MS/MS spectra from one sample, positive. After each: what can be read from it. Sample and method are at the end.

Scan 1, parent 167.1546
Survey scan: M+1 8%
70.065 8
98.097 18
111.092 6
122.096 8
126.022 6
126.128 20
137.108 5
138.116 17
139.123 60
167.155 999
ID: Ion formula C10H19N2+; adduct and structure open. Estimated probability 1.00. Retention time: 8.8 min. Collision energy 40.
Peak formulas, by exact mass: 70.065: C4H8N+; 98.097: C6H12N+; 111.092: C6H11N2+; 122.096: C8H12N+; 126.128: C8H16N+; 137.108: C8H13N2+; 139.123: C8H15N2+; 167.155: C10H19N2+ precursor

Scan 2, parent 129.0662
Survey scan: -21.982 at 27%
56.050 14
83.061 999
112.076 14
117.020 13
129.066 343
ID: Ion formula C5H9N2O2+; adduct and structure open. Estimated probability 0.99. Retention time: 8.8 min. Collision energy 40.
Peak formulas, by exact mass: 83.061: C4H7N2+; 129.066: C5H9N2O2+ precursor
Possible structures for C5H8N2O2 [M+H]+ (probability): 5-methyl-1,4-dihydroimidazole-5-carboxylic acid, CC1(C(=O)O)CN=CN1, p=0.08; 2-amino-3-cyano-2-methylpropanoic acid, CC(N)(CC#N)C(=O)O, p=0.05; not listed, p=0.87

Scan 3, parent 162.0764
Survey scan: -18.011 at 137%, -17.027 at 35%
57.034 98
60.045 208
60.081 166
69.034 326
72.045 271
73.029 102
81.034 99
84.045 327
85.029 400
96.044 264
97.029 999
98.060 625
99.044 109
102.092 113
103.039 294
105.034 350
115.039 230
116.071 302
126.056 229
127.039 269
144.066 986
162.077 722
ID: Ion formula C6H12NO4+; adduct and structure open. Estimated probability 1.00. Retention time: 8.8 min. Collision energy 40.
Peak formulas, by exact mass: 57.034: C3H5O+; 60.045: C2H6NO+; 60.081: C3H10N+; 69.034: C4H5O+; 72.045: C3H6NO+; 73.029: C3H5O2+; 81.034: C5H5O+; 84.045: C4H6NO+; 85.029: C4H5O2+; 96.044: C5H6NO+; 97.029: C5H5O2+; 98.060: C5H8NO+; 99.044: C5H7O2+; 103.039: C4H7O3+; 115.039: C5H7O3+; 116.071: C5H10NO2+; 126.056: C6H8NO2+; 127.039: C6H7O3+; 144.066: C6H10NO3+; 162.077: C6H12NO4+ precursor

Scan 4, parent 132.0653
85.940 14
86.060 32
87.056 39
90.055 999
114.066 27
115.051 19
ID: C5H10NO3+; most likely C5H9NO3 as [M+H]+. No structure assigned. Class: Carboxylic acids and derivatives. Estimated probability 0.99. Retention time: 8.8 min. Collision energy 40.
Peak formulas, by exact mass: 90.055: C3H8NO2+
Possible structures for C5H9NO3 [M+H]+ (probability): N-acetylalanine, CC(=O)NC(C)C(=O)O, p=0.28; not listed, p=0.72

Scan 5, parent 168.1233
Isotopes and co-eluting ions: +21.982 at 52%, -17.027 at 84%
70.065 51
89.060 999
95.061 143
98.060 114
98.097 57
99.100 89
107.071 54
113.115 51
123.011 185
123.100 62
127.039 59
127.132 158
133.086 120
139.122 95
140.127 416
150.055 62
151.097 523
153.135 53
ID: Ion formula C6H18NO4+; adduct and structure open. Estimated probability 0.92. Retention time: 8.8 min. Collision energy 40.
Peak formulas, by exact mass: 89.060: C4H9O2+; 107.071: C4H11O3+; 133.086: C6H13O3+; 151.097: C6H15O4+
Possible structures for C6H14O4 [M+NH4]+ (probability): Triethylene glycol, OCCOCCOCCO, p=0.36; not listed, p=0.64

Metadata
Instrument: Thermo Q Exactive HF-X Orbitrap
Run type: pooled QC
Method: positive ion data-dependent MS/MS
Run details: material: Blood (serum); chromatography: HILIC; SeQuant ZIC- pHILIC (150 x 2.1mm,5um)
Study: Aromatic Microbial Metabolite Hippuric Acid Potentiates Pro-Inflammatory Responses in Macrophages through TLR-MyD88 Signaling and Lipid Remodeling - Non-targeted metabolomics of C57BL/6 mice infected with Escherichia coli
